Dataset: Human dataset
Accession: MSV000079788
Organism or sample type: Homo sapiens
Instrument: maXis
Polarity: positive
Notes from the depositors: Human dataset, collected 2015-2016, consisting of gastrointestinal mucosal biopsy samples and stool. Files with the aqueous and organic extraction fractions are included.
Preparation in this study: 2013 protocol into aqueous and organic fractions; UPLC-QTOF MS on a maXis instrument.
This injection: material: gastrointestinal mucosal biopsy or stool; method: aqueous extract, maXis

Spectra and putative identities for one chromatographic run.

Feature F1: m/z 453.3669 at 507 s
95.0841;22 "C7H11+" | 98.1083;15 | 135.0815;16 "C9H11O+" | 141.0773;15 | 147.1136;20 "C6H15N2O2+" | 149.1508;15 | 159.1126;19 "C7H15N2O2+" | 184.1384;16 | 190.1560;20 | 217.0873;16 "C13H13O3+" | 275.2390;17 "C19H31O+ (C7H18N2O3 lost)" | 311.2560;19 "C19H35O3+ (C7H14N2O lost)" | 313.1983;22 | 327.3031;18 "C24H39+ (C2H10N2O4 lost)" | 345.3091;15 "C19H41N2O3+ (C7H8O lost)" | 354.3117;20 | 355.3015;22 "C25H39O+ (CH10N2O3 lost)" | 356.2995;18 | 367.1676;17 | 372.3238;23 "C25H42NO+ (CH7NO3 lost)" | 373.3092;100 "C25H41O2+ (CH8N2O2 lost)" | 373.3677;23 | 374.3126;30 | 389.3525;18 "C25H45N2O+ (CH2O2 + H2O lost)" | 390.3350;39 "C25H44NO2+ (CH5NO2 lost)" | 401.3218;20 | 407.3632;16 "C25H47N2O2+ (CH2O2 lost)" | 436.3434;20 "C26H46NO4+ (NH3 lost)"
-> Level 4: C26H48N2O4 | [M+H]+.

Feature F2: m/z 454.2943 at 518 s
155.0103;4 "C3H8O5P+" | 282.2784;17 "C18H36NO+ (C3H9O6P lost)" | 313.2739;100 "C19H37O3+ (C2H8NO4P lost)" | 314.2761;20
-> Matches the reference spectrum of LPE 16:0: C21H44NO7P, ion [M+H]+.

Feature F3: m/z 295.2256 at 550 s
91.0576;26 | 93.0717;41 | 95.0499;37 "C6H7O+" | 95.0836;42 | 97.0632;21 "C6H9O+ (C12H22O2 lost)" | 105.0690;41 "C8H9+ (C10H22O3 lost)" | 107.0497;33 "C7H7O+ (C11H24O2 lost)" | 109.1017;43 "C8H13+ (C10H18O3 lost)" | 117.0698;29 "C9H9+ (C9H22O3 lost)" | 119.0866;75 "C9H11+ (C9H20O3 lost)" | 121.1010;24 "C9H13+ (C9H18O3 lost)" | 133.1005;75 "C10H13+ (C8H18O3 lost)" | 135.1178;28 "C10H15+ (C8H16O3 lost)" | 137.0977;27 | 147.1171;41 "C11H15+ (C7H16O3 lost)" | 149.0966;24 "C10H13O+ (C8H18O2 lost)" | 151.1112;100 "C10H15O+ (C8H16O2 lost)" | 152.1167;21 | 153.1261;51 "C10H17O+ (C8H14O2 lost)" | 161.1330;25 "C12H17+ (C6H14O3 lost)" | 163.1105;46 "C11H15O+ (C7H16O2 lost)" | 164.1137;20 | 165.1272;48 "C11H17O+ (C7H14O2 lost)" | 179.1434;59 "C12H19O+ (C6H12O2 lost)" | 185.1306;35 | 199.1436;20 | 201.1625;20 "C15H21+ (C3H10O3 lost)" | 277.2129;43
-> Composition C18H31O3+; not identified further.

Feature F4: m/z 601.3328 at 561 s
98.9851;7 "H4O4P+" | 155.0101;16 "C3H8O5P+" | 341.3036;100 "C21H41O3+" | 342.3072;20 | 343.3124;5
-> [M+H]+ of LPI 18:0, C27H53O12P.

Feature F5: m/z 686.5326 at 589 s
250.1721;15 | 459.3488;100 "C29H47O4+" | 460.3519;34 | 461.3546;7
-> Level 3: TG 39:6 | C42H68O6 | [M+NH4]+.

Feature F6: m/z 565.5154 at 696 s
95.0865;19 "C7H11+" | 97.0643;9 "C6H9O+" | 111.0810;11 "C7H11O+" | 121.1009;16 "C9H13+" | 125.0955;11 "C8H13O+" | 125.1327;15 "C9H17+" | 135.1162;45 "C10H15+" | 137.1331;9 "C10H17+" | 139.1109;21 "C9H15O+" | 149.1320;25 "C11H17+" | 151.1474;12 "C11H19+" | 153.1275;26 "C10H17O+" | 163.1473;32 "C12H19+" | 165.1615;22 | 167.1410;20 | 168.1457;12 | 177.1613;21 | 195.1762;12 | 209.1905;10 "C14H25O+" | 210.1876;22 | 247.2413;43 "C18H31+" | 248.2423;26 | 249.2476;10 | 265.2526;100 "C18H33O+" | 266.2529;32 | 283.2610;16 "C18H35O2+" | 405.0916;10 | 529.4993;14 "C36H65O2+ (2 H2O lost)"
-> Composition C36H69O4+; not identified further. Likely class: Fatty Acyls.
